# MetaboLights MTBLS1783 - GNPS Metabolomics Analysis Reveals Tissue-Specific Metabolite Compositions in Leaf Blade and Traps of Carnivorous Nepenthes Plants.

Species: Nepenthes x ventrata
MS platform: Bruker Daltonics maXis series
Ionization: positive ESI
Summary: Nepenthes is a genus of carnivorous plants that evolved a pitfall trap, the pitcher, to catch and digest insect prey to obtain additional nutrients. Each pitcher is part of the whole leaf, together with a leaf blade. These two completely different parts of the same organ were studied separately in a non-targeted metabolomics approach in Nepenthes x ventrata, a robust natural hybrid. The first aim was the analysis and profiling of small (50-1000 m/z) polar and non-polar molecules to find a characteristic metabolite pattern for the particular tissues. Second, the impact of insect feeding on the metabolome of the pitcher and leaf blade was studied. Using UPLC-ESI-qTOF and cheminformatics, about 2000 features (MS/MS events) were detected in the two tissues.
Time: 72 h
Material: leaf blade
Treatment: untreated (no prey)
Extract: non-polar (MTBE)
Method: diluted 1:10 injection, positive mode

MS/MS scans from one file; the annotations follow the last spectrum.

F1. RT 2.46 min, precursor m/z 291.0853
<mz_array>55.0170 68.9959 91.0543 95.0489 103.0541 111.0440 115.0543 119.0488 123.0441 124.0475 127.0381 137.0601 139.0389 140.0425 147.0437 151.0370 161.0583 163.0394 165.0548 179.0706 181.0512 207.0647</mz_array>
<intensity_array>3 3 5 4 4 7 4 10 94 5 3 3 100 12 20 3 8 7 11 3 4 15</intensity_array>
<label>"" "" "" "" "" "C6H7O2+" "C9H7+" "C8H7O+" "C7H7O2+" "" "C6H7O3+" "" "C7H7O3+" "" "C9H7O2+" "" "" "C9H7O3+" "C9H9O3+" "C10H11O3+" "" "C11H11O4+ (loss of C4H4O2)"</label>
F2. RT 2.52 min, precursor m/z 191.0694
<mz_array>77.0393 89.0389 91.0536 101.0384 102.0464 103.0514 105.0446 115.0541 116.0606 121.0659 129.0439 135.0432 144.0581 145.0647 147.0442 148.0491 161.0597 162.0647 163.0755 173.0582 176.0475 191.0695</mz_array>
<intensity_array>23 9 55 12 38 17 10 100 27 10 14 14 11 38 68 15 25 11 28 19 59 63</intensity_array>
<label>"C6H5+" "C7H5+" "C7H7+" "C8H5+ (loss of C3H6O3)" "C8H6+•" "" "" "C9H7+ (loss of C2H4O3)" "" "" "" "C8H7O2+ (loss of C3H4O)" "" "C10H9O+ (loss of CH2O2)" "C9H7O2+ (loss of C2H4O)" "" "C10H9O2+ (loss of CH2O)" "" "C10H11O2+ (loss of CO)" "" "C10H8O3+•" "precursor"</label>
F3. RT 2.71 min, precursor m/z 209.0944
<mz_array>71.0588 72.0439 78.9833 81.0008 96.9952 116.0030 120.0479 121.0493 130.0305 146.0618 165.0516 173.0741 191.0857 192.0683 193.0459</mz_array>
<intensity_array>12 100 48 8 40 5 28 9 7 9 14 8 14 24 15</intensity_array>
<label>"" "C3H6NO+" "" "CH5O2S+" "CH5O3S+" "" "C4H10NOS+ (loss of C3H7NO2)" "" "" "" "" "C7H13N2OS+ (loss of 2 H2O)" "C7H15N2O2S+ (loss of H2O)" "C7H14NO3S+ (loss of NH3)" ""</label>
F4. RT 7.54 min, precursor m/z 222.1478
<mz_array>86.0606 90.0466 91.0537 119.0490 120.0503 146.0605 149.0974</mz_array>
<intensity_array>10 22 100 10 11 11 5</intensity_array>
<label>"C4H8NO+" "C7H6+•" "C7H7+" "C8H7O+" "" "" ""</label>
F5. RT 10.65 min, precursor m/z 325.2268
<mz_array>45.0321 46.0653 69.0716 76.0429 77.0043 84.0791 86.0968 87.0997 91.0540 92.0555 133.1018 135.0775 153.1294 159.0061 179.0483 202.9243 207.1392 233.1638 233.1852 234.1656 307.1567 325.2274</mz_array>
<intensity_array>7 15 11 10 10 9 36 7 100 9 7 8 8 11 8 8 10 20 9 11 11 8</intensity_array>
<label>"" "C2H8N+" "" "" "" "" "C5H12N+" "" "C7H7+" "" "C10H13+" "" "" "" "" "" "" "C14H21N2O+ (loss of C7H8)" "" "" "" "precursor"</label>
F6. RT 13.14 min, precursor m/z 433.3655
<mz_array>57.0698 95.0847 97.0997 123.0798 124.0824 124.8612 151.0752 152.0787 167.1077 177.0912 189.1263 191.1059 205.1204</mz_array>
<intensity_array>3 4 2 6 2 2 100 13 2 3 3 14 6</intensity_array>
<label>"" "" "" "C8H11O+" "" "" "C9H11O2+" "" "" "" "" "C12H15O2+" ""</label>
F7. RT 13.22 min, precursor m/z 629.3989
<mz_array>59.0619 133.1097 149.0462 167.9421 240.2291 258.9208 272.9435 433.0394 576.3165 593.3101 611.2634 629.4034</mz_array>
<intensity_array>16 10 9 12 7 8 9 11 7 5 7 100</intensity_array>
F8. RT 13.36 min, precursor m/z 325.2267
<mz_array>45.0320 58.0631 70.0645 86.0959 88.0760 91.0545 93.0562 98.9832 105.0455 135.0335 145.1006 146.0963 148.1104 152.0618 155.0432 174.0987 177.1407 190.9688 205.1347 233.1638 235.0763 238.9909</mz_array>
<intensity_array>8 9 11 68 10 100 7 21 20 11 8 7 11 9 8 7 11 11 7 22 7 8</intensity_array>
<label>"" "" "C4H8N+" "C5H12N+" "C4H10NO+" "C7H7+" "" "" "C6H5N2+" "" "C11H13+" "C10H12N+" "" "" "" "" "" "" "" "C14H21N2O+ (loss of C7H8)" "" ""</label>
F9. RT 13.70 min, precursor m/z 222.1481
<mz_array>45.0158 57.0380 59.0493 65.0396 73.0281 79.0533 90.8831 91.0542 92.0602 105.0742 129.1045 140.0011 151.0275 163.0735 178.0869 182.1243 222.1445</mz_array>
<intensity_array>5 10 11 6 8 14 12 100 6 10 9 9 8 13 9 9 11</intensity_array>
<label>"" "" "C3H7O+" "" "C3H5O2+" "C6H7+" "" "C7H7+" "" "" "" "" "" "" "C10H12NO2+ (loss of C3H8)" "" ""</label>
F10. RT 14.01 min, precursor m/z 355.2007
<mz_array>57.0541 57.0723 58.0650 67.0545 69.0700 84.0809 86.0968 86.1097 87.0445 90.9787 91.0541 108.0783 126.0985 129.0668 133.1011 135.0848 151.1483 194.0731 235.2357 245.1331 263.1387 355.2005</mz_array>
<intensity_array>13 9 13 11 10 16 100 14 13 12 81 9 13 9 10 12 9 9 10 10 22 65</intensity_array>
<label>"" "" "C3H8N+" "C5H7+" "C5H9+" "C5H10N+" "C5H12N+" "" "C4H7O2+" "" "C7H7+" "" "" "" "C10H13+" "" "C11H19+" "" "" "C19H17+" "C14H19N2O3+ (loss of C7H8)" "precursor"</label>
F11. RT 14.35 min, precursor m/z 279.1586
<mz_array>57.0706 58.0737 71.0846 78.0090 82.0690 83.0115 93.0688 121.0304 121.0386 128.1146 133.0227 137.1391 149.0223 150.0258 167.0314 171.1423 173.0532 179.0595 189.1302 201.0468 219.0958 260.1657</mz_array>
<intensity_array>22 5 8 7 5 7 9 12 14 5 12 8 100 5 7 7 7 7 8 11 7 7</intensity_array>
<label>"C4H9+" "" "C5H11+" "" "" "" "C7H9+" "" "" "" "" "" "C8H5O3+" "" "" "" "" "" "" "" "" ""</label>
F12. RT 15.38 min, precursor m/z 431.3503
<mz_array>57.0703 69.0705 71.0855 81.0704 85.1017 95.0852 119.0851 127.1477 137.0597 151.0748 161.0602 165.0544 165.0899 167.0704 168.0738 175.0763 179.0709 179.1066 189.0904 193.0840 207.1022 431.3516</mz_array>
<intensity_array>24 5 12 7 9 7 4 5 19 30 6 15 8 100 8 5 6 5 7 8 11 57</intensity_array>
<label>"C4H9+" "C5H9+" "C5H11+" "C6H9+" "C6H13+" "C7H11+" "C9H11+" "C9H19+" "C8H9O2+" "C9H11O2+" "C10H9O2+" "C9H9O3+" "C10H13O2+" "C9H11O3+" "" "" "C10H11O3+" "C11H15O2+" "C12H13O2+" "" "C12H15O3+" "precursor"</label>

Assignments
F1 (291.0853): Putatively epicatechin (C15H14O6, [M+H]+): Oc1cc(O)c2c(c1)OC(c1ccc(O)c(O)c1)C(O)C2 The isomer 3`,4,4`,5,7-Pentahydroxyflavan (Oc1cc(O)c2c(c1)OC(c1ccc(O)c(O)c1)CC2O) fits about as well. Compound class: Phenylpropanoids and polyketides > Flavonoids.
F2 (191.0694): Ion C11H11O3+, likely [M+H]+ of C11H10O3; structure open.
F3 (209.0944): Ion C7H17N2O3S+, likely [M+H]+ of C7H16N2O3S; structure open.
F4 (222.1478): The ion is C13H20NO2+.
F5 (325.2268): The ion is C21H29N2O+.
F6 (433.3655): Ion C28H49O3+, likely [M+H]+ of C28H48O3; structure open.
Ranked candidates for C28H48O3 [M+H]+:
- 13'-Hydroxy-gamma-tocopherol, Cc1c(O)cc2c(c1C)OC(C)(CCCC(C)CCCC(C)CCCC(C)CO)CC2: 0.30
- Cc1cc(O)c(C)c2c1OC(C)(CCCC(C)CCCC(C)CCCC(C)CO)CC2 (in silico): 0.04
- other: 0.66
F7 (629.3989): Unknown.
F8 (325.2267): The ion is C21H29N2O+. Class: Carboxylic acids and derivatives. Confidence 1.00.
F9 (222.1481): The ion is C13H20NO2+.
F10 (355.2007): The ion is C21H27N2O3+. Confidence 0.93.
F11 (279.1586): Ion C16H23O4+, likely [M+H]+ of C16H22O4; structure open. Class: Benzene and substituted derivatives. Confidence 0.94.
Ranked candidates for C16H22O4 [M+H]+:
- Octyl hydrogen phthalate, CCCCCCCCOC(=O)c1ccccc1C(=O)O: 0.08
- Diisobutyl phthalate, CC(C)COC(=O)c1ccccc1C(=O)OCC(C)C: 0.06
- Dibutyl phthalate, CCCCOC(=O)c1ccccc1C(=O)OCCCC: 0.05
- other: 0.81
F12 (431.3503): The ion is C28H47O3+. Confidence 0.99.
